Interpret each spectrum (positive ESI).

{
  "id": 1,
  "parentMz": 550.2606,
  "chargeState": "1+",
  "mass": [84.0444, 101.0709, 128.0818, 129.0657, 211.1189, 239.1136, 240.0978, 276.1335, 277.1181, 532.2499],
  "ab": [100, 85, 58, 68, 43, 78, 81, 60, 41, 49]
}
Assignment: Ion C24H36N7O8+, likely [M+H]+ of C24H35N7O8; structure open. Likely class: Polypeptides. Eluted at 1.5 min.
Fragment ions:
- 84.0444: C4H6NO+
- 101.0709: C4H9N2O+
- 128.0818: C5H10N3O+
- 129.0657: C5H9N2O2+
- 276.1335: C14H18N3O3+
- 532.2499: C24H34N7O7+ loss of H2O
Candidates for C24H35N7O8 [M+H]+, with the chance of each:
- NC(=O)CCC(N)C(=O)NC(CCC(N)=O)C(=O)NC(CCC(N)=O)C(=O)NC(Cc1ccccc1)C(=O)O (in silico) 22%
- not listed 78%

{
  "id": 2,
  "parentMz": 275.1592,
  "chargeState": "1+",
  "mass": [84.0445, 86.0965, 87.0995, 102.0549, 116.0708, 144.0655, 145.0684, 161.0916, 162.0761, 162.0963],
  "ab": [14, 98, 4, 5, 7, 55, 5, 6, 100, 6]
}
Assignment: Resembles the [M+H]+ spectrum of Isoleucylglutamate (CCC(C)C(N)C(=O)NC(CCC(=O)O)C(=O)O, m/z 261.1445); the precursor differs by +CH2. Ion C12H23N2O5+, neutral C12H22N2O5. The formula is firmer than the structure. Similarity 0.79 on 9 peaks. Eluted at 1.5 min.
Fragment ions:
- 84.0445: C4H6NO+ loss of C8H17NO4
- 86.0965: C5H12N+ loss of C7H11NO5
- 102.0549: C4H8NO2+ loss of C8H15NO3
- 116.0708: C5H10NO2+ loss of C7H13NO3
- 144.0655: C6H10NO3+ loss of C6H13NO2
- 161.0916: C6H13N2O3+ loss of C6H10O2
- 162.0761: C6H12NO4+ loss of C6H11NO

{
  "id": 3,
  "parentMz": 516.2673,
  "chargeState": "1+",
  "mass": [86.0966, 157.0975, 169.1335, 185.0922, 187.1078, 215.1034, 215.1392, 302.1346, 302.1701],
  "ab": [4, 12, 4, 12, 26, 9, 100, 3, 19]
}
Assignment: Ion C22H38N5O9+, likely [M+H]+ of C22H37N5O9; structure open. Likely class: Polypeptides. Eluted at 1.7 min.
Fragment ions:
- 86.0966: C5H12N+
- 157.0975: C7H13N2O2+
- 185.0922: C8H13N2O3+
- 187.1078: C8H15N2O3+
- 215.1034: C9H15N2O4+
- 215.1392: C10H19N2O3+
- 302.1701: C13H24N3O5+
Candidates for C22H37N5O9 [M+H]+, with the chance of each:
- CC(C)C(NC(=O)C1CCCN1C(=O)C(CO)NC(=O)C(NC(=O)C(N)CC(=O)O)C(C)C)C(=O)O (in silico) 12%
- not listed 88%

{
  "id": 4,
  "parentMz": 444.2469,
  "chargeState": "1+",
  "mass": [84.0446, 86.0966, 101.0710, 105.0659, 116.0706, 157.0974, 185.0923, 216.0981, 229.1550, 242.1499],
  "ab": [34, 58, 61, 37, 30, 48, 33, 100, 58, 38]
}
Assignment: Ion C19H34N5O7+, likely [M+H]+ of C19H33N5O7; structure open. Eluted at 1.7 min.
Fragment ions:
- 84.0446: C4H6NO+
- 86.0966: C5H12N+
- 101.0710: C4H9N2O+
- 105.0659: C3H9N2O2+
- 116.0706: C5H10NO2+
- 157.0974: C7H13N2O2+
- 185.0923: C8H13N2O3+
- 216.0981: C8H14N3O4+
- 229.1550: C11H21N2O3+
- 242.1499: C11H20N3O3+

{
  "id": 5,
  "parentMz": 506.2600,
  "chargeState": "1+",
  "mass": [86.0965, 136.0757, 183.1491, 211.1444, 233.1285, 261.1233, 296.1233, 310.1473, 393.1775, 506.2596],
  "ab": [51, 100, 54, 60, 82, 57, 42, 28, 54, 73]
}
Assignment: Ion C24H36N5O7+, likely [M+H]+ of C24H35N5O7; structure open. Eluted at 1.8 min.
Fragment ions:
- 86.0965: C5H12N+
- 136.0757: C8H10NO+
- 183.1491: C10H19N2O+
- 211.1444: C11H19N2O2+
- 233.1285: C13H17N2O2+
- 261.1233: C14H17N2O3+
- 296.1233: C13H18N3O5+
- 393.1775: C18H25N4O6+ loss of C6H11NO
- 506.2596: C24H36N5O7+ (precursor)
Candidates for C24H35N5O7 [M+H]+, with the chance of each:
- CC(C)CC(N)C(=O)N1CCCC1C(=O)NC(Cc1ccc(O)cc1)C(=O)NC(CC(N)=O)C(=O)O (in silico) 6%
- CCC(C)C(N)C(=O)N1CCCC1C(=O)NC(Cc1ccc(O)cc1)C(=O)NC(CC(N)=O)C(=O)O (in silico) 4%
- not listed 90%

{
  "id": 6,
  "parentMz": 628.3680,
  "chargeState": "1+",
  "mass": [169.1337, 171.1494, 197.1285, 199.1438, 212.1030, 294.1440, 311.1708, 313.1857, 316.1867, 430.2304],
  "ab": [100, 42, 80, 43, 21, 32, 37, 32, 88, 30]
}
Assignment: Ion C28H50N7O9+, likely [M+H]+ of C28H49N7O9; structure open. Likely class: Polypeptides. Eluted at 1.8 min.
Fragment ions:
- 169.1337: C9H17N2O+
- 171.1494: C9H19N2O+
- 197.1285: C10H17N2O2+
- 199.1438: C10H19N2O2+
- 212.1030: C9H14N3O3+
- 430.2304: C18H32N5O7+ loss of C10H18N2O2

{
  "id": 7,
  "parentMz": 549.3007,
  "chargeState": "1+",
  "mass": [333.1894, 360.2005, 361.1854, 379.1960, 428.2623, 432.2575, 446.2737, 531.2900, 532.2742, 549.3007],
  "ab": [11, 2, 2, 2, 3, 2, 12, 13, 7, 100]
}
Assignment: Ion C24H42N6NaO7+, likely [M+Na]+ of C24H42N6O7; structure open. Likely class: Polypeptides. Eluted at 2.1 min.
Fragment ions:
- 531.2900: C24H40N6NaO6+ loss of H2O
- 532.2742: C24H39N5NaO7+ loss of NH3
- 549.3007: C24H42N6NaO7+ (precursor)

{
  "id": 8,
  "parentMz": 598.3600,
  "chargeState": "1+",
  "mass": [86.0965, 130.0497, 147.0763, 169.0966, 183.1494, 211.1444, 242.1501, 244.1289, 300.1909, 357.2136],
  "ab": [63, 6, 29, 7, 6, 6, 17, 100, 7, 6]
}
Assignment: Ion C27H48N7O8+, likely [M+H]+ of C27H47N7O8; structure open. Likely class: Polypeptides. Eluted at 2.4 min.
Fragment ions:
- 86.0965: C5H12N+
- 130.0497: C5H8NO3+
- 147.0763: C5H11N2O3+
- 169.0966: C8H13N2O2+
- 183.1494: C10H19N2O+
- 211.1444: C11H19N2O2+
- 242.1501: C11H20N3O3+
- 357.2136: C16H29N4O5+

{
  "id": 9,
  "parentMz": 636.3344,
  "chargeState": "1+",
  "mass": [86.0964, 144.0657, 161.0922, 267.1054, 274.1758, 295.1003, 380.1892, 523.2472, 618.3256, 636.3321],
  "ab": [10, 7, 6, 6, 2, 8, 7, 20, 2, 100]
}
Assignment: Ion C27H47N7NaO9+, likely [M+Na]+ of C27H47N7O9; structure open. Likely class: Polypeptides. Another ion of the same compound would help confirm this. Eluted at 2.4 min.
Fragment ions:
- 86.0964: C5H12N+
- 144.0657: C6H10NO3+
- 161.0922: C6H13N2O3+
- 618.3256: C27H45N7NaO8+ loss of H2O
- 636.3321: C27H47N7NaO9+ (precursor)

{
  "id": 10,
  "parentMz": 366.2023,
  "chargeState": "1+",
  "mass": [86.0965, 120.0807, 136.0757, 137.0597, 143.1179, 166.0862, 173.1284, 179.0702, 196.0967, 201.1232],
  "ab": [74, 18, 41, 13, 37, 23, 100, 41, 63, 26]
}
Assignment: Ion C18H28N3O5+, likely [M+H]+ of C18H27N3O5; structure open. Eluted at 2.5 min.
Fragment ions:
- 86.0965: C5H12N+
- 120.0807: C8H10N+
- 136.0757: C8H10NO+
- 137.0597: C8H9O2+
- 143.1179: C7H15N2O+
- 166.0862: C9H12NO2+
- 173.1284: C8H17N2O2+ loss of C10H11NO3
- 179.0702: C10H11O3+ loss of C8H17N3O2
- 196.0967: C10H14NO3+ loss of C8H14N2O2
- 201.1232: C9H17N2O3+ loss of C9H11NO2

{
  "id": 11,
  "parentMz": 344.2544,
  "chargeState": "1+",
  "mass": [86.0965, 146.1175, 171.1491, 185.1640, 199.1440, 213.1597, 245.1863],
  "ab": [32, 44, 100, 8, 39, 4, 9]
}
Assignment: Ion C17H34N3O4+, likely [M+H]+ of C17H33N3O4; structure open. Likely class: Polypeptides. Eluted at 2.8 min.
Fragment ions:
- 86.0965: C5H12N+
- 146.1175: C7H16NO2+ loss of C10H18N2O2
- 171.1491: C9H19N2O+ loss of C8H15NO3
- 185.1640: C10H21N2O+ loss of C7H13NO3
- 199.1440: C10H19N2O2+ loss of C7H15NO2
- 245.1863: C12H25N2O3+ loss of C5H9NO

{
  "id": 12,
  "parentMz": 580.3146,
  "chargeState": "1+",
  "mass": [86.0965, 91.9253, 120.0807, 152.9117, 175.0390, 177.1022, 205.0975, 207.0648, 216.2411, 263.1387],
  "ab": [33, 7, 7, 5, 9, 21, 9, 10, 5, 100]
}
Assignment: Ion formula C31H42N5O6+; adduct and structure open. Eluted at 3.4 min.
Fragment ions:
- 86.0965: C5H12N+
- 120.0807: C8H10N+
- 175.0390: C10H7O3+
- 177.1022: C10H13N2O+
- 205.0975: C11H13N2O2+
- 207.0648: C11H11O4+
- 263.1387: C14H19N2O3+

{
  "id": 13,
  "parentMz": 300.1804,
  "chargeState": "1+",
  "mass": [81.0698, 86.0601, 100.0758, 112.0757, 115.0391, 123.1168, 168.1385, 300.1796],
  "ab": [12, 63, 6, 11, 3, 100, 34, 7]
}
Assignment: Ion formula C15H26NO5+; adduct and structure open. Eluted at 3.7 min.
Fragment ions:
- 81.0698: C6H9+
- 86.0601: C4H8NO+
- 100.0758: C5H10NO+
- 112.0757: C6H10NO+ loss of C9H16O4
- 123.1168: C9H15+ loss of C6H11NO5
- 168.1385: C10H18NO+ loss of C5H8O4
- 300.1796: C15H26NO5+ (precursor)

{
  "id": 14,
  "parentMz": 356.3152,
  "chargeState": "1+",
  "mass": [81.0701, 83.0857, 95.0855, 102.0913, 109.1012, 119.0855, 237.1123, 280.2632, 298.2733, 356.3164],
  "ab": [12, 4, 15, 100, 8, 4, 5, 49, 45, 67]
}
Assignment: Tentative composition C21H42NO3+. Eluted at 5.1 min.
Fragment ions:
- 81.0701: C6H9+
- 95.0855: C7H11+
- 102.0913: C5H12NO+
- 109.1012: C8H13+
- 280.2632: C18H34NO+ loss of C3H8O2
- 298.2733: C18H36NO2+ loss of C3H6O
- 356.3164: C21H42NO3+ (precursor)

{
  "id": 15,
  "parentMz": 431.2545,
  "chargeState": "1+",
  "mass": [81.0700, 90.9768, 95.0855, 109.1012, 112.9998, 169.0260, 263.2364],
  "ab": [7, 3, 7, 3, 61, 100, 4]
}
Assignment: Ion formula C22H40O6P+; adduct and structure open. Another ion of the same compound would help confirm this. Eluted at 5.3 min.
Fragment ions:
- 81.0700: C6H9+
- 95.0855: C7H11+
- 112.9998: CH6O4P+
- 169.0260: C4H10O5P+
- 263.2364: C18H31O+ loss of C4H9O5P

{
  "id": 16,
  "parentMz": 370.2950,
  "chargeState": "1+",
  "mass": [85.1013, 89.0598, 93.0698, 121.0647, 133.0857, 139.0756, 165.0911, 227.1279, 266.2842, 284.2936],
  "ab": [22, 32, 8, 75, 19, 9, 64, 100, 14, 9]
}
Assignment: Ion C21H40NO4+, likely [M+NH4]+ of C21H36O4; structure open. Likely class: Phenol ethers. Eluted at 5.4 min.
Fragment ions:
- 85.1013: C6H13+
- 93.0698: C7H9+
- 121.0647: C8H9O+
- 139.0756: C8H11O2+
- 165.0911: C10H13O2+
- 227.1279: C12H19O4+ loss of C9H21N
- 266.2842: C18H36N+ loss of C3H4O4
- 284.2936: C18H38NO+ loss of C3H2O3
Candidates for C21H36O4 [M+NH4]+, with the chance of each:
- CCCCCCC(C)(C)c1ccc(OCCOCCOCCO)cc1 29%
- not listed 71%

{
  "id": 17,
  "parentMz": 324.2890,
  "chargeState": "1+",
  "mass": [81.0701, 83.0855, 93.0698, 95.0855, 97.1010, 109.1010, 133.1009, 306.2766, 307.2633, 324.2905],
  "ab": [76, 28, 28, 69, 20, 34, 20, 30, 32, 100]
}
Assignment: Ion formula C20H38NO2+; adduct and structure open. Eluted at 5.4 min.
Fragment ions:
- 81.0701: C6H9+
- 83.0855: C6H11+
- 93.0698: C7H9+
- 95.0855: C7H11+
- 97.1010: C7H13+
- 109.1010: C8H13+
- 133.1009: C10H13+ loss of C10H25NO2
- 307.2633: C20H35O2+ loss of NH3
- 324.2905: C20H38NO2+ (precursor)

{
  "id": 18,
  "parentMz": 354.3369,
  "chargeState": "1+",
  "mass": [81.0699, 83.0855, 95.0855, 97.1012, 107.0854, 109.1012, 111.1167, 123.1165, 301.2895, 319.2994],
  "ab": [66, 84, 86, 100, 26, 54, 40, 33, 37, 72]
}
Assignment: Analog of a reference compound (NCCCCCCCCCCCCCCCC(=O)C1CCCCC1); mass difference +15.9949, +O. That gives C22H43NO2 ([M+H]+). The formula is firmer than the structure. Eluted at 5.7 min.
Fragment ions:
- 81.0699: C6H9+
- 83.0855: C6H11+
- 95.0855: C7H11+
- 97.1012: C7H13+
- 107.0854: C8H11+
- 109.1012: C8H13+
- 111.1167: C8H15+
- 123.1165: C9H15+
- 319.2994: C22H39O+ loss of H2O + NH3

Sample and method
Organism: Zea mays, Bacillus subtilis
MS platform: Q-Exactive
Preparation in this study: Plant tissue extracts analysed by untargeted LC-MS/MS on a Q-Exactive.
Material: seed
Time: time point T1
Study: Corn Time Laps II
Keywords: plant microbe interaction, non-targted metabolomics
